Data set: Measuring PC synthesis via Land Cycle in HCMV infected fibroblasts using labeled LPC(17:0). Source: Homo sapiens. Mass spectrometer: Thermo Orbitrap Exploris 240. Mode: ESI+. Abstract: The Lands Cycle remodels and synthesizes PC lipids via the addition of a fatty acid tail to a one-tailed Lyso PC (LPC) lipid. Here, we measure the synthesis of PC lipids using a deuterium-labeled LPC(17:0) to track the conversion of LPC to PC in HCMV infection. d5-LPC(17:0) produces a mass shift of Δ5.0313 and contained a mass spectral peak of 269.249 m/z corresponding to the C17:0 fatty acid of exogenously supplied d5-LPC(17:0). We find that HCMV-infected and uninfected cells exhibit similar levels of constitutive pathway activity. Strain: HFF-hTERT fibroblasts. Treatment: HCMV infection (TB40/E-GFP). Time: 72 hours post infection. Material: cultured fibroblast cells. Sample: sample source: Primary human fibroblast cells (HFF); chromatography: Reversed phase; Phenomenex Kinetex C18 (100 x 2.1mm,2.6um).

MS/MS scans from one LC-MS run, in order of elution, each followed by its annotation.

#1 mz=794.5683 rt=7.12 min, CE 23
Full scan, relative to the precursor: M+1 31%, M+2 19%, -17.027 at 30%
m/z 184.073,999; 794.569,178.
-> Ion C45H81NO8P+, likely [M+H]+ of C45H80NO8P; structure open. Class: Glycerophospholipids.
Peak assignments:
  184.073: C5H15NO4P+
  794.569: C45H81NO8P+ precursor

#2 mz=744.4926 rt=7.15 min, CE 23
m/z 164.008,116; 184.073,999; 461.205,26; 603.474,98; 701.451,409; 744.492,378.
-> The ion is C41H72NNaO7P+.
Peak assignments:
  164.008: C2H8NNaO4P+
  603.474: C39H64NaO3+ (C2H8NO4P lost)
  701.451: C39H67NaO7P+ (C2H5N lost)
  744.492: C41H72NNaO7P+ precursor

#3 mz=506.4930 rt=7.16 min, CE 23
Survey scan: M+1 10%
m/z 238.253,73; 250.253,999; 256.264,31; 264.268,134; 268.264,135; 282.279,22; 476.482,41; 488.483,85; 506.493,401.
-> The ion is C33H64NO2+. Class: Sphingolipids.
Peak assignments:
  238.253: C16H32N+
  250.253: C17H32N+
  264.268: C18H34N+
  268.264: C17H34NO+
  476.482: C32H62NO+ (CH2O lost)
  488.483: C33H62NO+ (H2O lost)
  506.493: C33H64NO2+ precursor
